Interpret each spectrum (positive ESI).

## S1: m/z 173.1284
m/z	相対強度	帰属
87.0916	100	C4H11N2+
155.1180	53	C8H15N2O+
173.1285	28	C8H17N2O2+ (precursor)
70.0651	23	C4H8N+
146.9740	9
156.1020	7	C8H14NO2+
128.9634	6
111.0090	3
156.0894	3
156.9695	3
155.0705	2
155.0816	2
140.1308	2
128.0945	2
140.0945	2
114.0914	1
166.9953	1
-> C8H17N2O2+; most likely C8H16N2O2 as [M+H]+. No structure assigned. Estimated probability 0.90. RT 642 s.

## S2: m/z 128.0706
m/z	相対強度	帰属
111.0440	100	C6H7O2+
82.0651	51	C5H8N+
110.0601	43	C6H8NO+
100.0757	28	C5H10NO+
128.0706	25	C6H10NO2+ (precursor)
111.0092	2
84.0807	1
-> Ion formula C6H10NO2+; adduct and structure open. Estimated probability 1.00. RT 645 s.

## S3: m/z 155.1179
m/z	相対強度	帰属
114.0914	100	C6H12NO+
137.1074	61	C8H13N2+
127.0867	53	C6H11N2O+
155.1180	12	C8H15N2O+ (precursor)
70.0651	10	C4H8N+
110.0601	8	C6H8NO+
112.0756	5	C6H10NO+
125.0710	5	C6H9N2O+
113.1073	4
111.0917	3
99.0917	3
137.0711	3
111.0092	3
126.0745	3
127.1228	3
138.0915	2
126.0784	2
138.0549	2
125.1072	2
109.0761	2
113.0710	1
127.0505	1
120.0143	1
-> Ion formula C8H15N2O+; adduct and structure open. Estimated probability 0.98. RT 650 s.

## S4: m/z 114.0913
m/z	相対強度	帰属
72.0808	100	C4H10N+
86.0600	27	C4H8NO+
96.0807	18	C6H10N+
97.0842	7
86.0963	7	C5H12N+
69.0699	7	C5H9+
97.0649	7	C6H9O+
70.0651	6	C4H8N+
85.0760	3
79.0542	3
88.9958	2
103.1170	2
80.9946	2
53.0751	2
76.0540	1
-> Ion formula C6H12NO+; adduct and structure open. Estimated probability 1.00. RT 663 s.

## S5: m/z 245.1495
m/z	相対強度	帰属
228.1230	100	C11H18NO4+
100.0757	56	C5H10NO+
227.1392	15	C11H19N2O3+
128.0707	14	C6H10NO2+
210.1127	10	C11H16NO3+
181.0973	2
245.1498	2	C11H21N2O4+ (precursor)
111.0441	1
192.1019	1
118.0864	1
-> Ion formula C11H21N2O4+; adduct and structure open. Estimated probability 0.92. RT 677 s.

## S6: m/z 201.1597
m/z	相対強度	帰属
173.1284	100	C8H17N2O2+
158.1176	32	C8H16NO2+
157.1336	25	C8H17N2O+
113.1073	19	C6H13N2+
183.1128	13
184.1331	13	C10H18NO2+
183.1492	9	C10H19N2O+
153.1023	7	C8H13N2O+
155.1179	6	C8H15N2O+
97.0760	4	C5H9N2+
139.1230	4
86.0964	2
114.0913	2
128.1070	2
115.1229	2
87.0552	2
156.1019	2
184.0967	2
100.0756	1
140.1070	1
-> C10H21N2O2+; most likely C10H20N2O2 as [M+H]+. No structure assigned. Estimated probability 0.81. RT 688 s.

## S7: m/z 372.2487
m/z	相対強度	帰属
354.2387	100	C18H32N3O4+
337.2121	76	C18H29N2O4+
372.2496	55	C18H34N3O5+ (precursor)
355.2230	53	C18H31N2O5+
336.2283	13	C18H30N3O3+
244.2019	9	C12H26N3O2+
227.1754	8	C12H23N2O2+
241.1547	8	C12H21N2O3+
210.1489	8	C12H20NO2+
245.1859	6	C12H25N2O3+
338.2156	5
228.1594	3
353.2552	3
354.2138	3
209.1649	2
240.1230	1
255.1702	1
245.2054	1
308.2052	1
-> C18H34N3O5+; most likely C18H33N3O5 as [M+H]+. No structure assigned. Estimated probability 0.78. RT 689 s.

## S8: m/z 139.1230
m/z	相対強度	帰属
124.0995	100
111.0917	22	C6H11N2+
97.0760	21	C5H9N2+
122.0965	21	C8H12N+
121.0397	14
98.0964	7	C6H12N+
139.1231	7	C8H15N2+ (precursor)
96.0808	4
-> C8H15N2+; most likely C8H14N2 as [M+H]+. No structure assigned. Estimated probability 0.98. RT 694 s.
Structure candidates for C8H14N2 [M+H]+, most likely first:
  6% 2,3,5,6-tetramethyl-1,2-dihydropyrazine, CC1=NC(C)=C(C)NC1C
  6% 5-methyl-6-propan-2-yl-2,3-dihydropyrazine, CC1=NCCN=C1C(C)C
  3% 5,6,7-trimethyl-2,3-dihydro-1H-1,4-diazepine, CC1=NCCNC(C)=C1C
  85% none of these

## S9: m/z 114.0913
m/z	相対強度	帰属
96.0808	100	C6H10N+
72.0807	35	C4H10N+
97.0841	14
70.0651	4	C4H8N+
86.0963	2
86.0598	2
-> C6H12NO+; most likely C6H11NO as [M+H]+. No structure assigned. Estimated probability 0.93. RT 696 s.

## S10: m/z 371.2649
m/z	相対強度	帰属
354.2387	100	C18H32N3O4+
337.2122	57
244.2020	22	C12H26N3O2+
355.2420	18
336.2285	16	C18H30N3O3+
371.2653	10	C18H35N4O4+ (precursor)
227.1754	8	C12H23N2O2+
353.2551	7	C18H33N4O3+
210.1489	6	C12H20NO2+
338.2157	5
245.2055	2
209.1649	1
228.1594	1
226.1914	1
-> Ion formula C18H35N4O4+; adduct and structure open. Estimated probability 0.96. RT 699 s.

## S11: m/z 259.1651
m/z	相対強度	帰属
242.1387	100	C12H20NO4+
241.1548	67	C12H21N2O3+
214.1438	24	C11H20NO3+
114.0913	24	C6H12NO+
223.1441	21	C12H19N2O2+
225.1598	13
100.1120	11	C6H14N+
98.0964	9	C6H12N+
224.1282	8	C12H18NO3+
128.0706	6	C6H10NO2+
143.1180	6	C7H15N2O+
187.1441	6	C9H19N2O2+
180.1383	5	C11H18NO+
156.1384	5	C9H18NO+
205.1336	5	C12H17N2O+
96.0807	5	C6H10N+
117.1386	4
231.1129	4
171.1492	4
169.1337	4
213.1598	3
197.1649	3
131.1180	3
113.1073	3
84.0807	3
85.0647	3
196.1334	3
241.1254	2
152.0706	2
154.1227	2
228.1595	2
182.1175	2
231.1497	2
99.0441	2
212.1279	2
125.0233	1
-> C12H23N2O4+; most likely C12H22N2O4 as [M+H]+. No structure assigned. Estimated probability 0.92. RT 725 s.

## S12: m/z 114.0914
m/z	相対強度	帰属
72.0807	100	C4H10N+
96.0807	25	C6H10N+
79.0542	10	C6H7+
97.0648	7	C6H9O+
86.0964	6	C5H12N+
97.0840	6
86.0601	5	C4H8NO+
91.0952	2
54.9219	2
68.0024	2
99.0228	2
-> Ion formula C6H12NO+; adduct and structure open. Estimated probability 1.00. RT 727 s.

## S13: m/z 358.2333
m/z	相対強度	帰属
323.1964	100	C17H27N2O4+
340.2230	76	C17H30N3O4+
341.2071	46	C17H29N2O5+
358.2333	40	C17H32N3O5+ (precursor)
196.1332	12	C11H18NO2+
244.2020	7	C12H26N3O2+
231.1703	6	C11H23N2O3+
213.1598	5	C11H21N2O2+
324.2002	4
322.2128	3
342.2103	3
-> C17H32N3O5+; most likely C17H31N3O5 as [M+H]+. No structure assigned. Estimated probability 0.87. RT 729 s.

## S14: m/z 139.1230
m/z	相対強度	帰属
111.0917	100	C6H11N2+
139.1230	90	C8H15N2+ (precursor)
124.0995	69
96.0808	60	C6H10N+
98.0964	48	C6H12N+
97.0759	42	C5H9N2+
121.0397	41
122.0965	36	C8H12N+
122.0601	20
94.0651	14	C6H8N+
125.9566	6
59.0773	6
-> Ion formula C8H15N2+; adduct and structure open. Estimated probability 1.00. RT 731 s.

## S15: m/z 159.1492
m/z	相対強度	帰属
115.1230	100	C6H15N2+
142.1227	26	C8H16NO+
115.0948	21
114.0914	19	C6H12NO+
116.1070	18	C6H14NO+
141.1104	8
98.0964	6	C6H12N+
141.1386	4	C8H17N2+
72.0807	4
113.1072	4
142.0864	3
140.1067	2
141.1021	2
131.0524	2
142.0943	2
112.0872	1
110.9406	1
151.9025	1
111.0910	1
71.9354	1
61.9089	1
-> Ion formula C8H19N2O+; adduct and structure open. Estimated probability 1.00. RT 732 s.

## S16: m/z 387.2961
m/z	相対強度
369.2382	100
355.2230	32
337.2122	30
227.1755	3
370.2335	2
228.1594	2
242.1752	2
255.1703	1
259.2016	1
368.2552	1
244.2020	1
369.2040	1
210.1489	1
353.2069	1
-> Unknown. RT 737 s.

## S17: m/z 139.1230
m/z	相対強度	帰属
98.0964	100	C6H12N+
111.0917	94	C6H11N2+
139.1231	80	C8H15N2+ (precursor)
58.0645	10	C3H8N+
127.9016	8
75.0875	8
100.8897	8
61.0008	7
60.0045	7
-> Ion formula C8H15N2+; adduct and structure open. Estimated probability 0.98. RT 740 s.

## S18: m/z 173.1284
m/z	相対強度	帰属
87.0917	100	C4H11N2+
155.1180	40	C8H15N2O+
112.1121	21	C7H14N+
90.0549	21	C3H8NO2+
70.0651	18	C4H8N+
100.1121	11	C6H14N+
128.1434	10
113.1154	9
155.0704	6
156.1383	5
91.0584	3
111.0439	2
156.1019	2
145.1699	2
104.1069	1
113.0708	1
72.0443	1
111.0918	1
86.0963	1
-> C8H17N2O2+; most likely C8H16N2O2 as [M+H]+. No structure assigned. Estimated probability 0.89. RT 751 s.

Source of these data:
Source given for the study: environmental samples
Acquired on: LTQ Orbitrap Velos Pro
Preparation in this study: Filtered stream water, nano-HPLC on in-house C18 column (ACN/water/formic acid gradient), LTQ Orbitrap Velos Pro, positive ESI, data-dependent top 5 CID MS2.
Material: stream water
Health: hydraulic fracturing unimpacted
Time: day 0
Microcosm type: abiotic
Setting: West Elk stream
Treatment: DBNPA biocide
Title: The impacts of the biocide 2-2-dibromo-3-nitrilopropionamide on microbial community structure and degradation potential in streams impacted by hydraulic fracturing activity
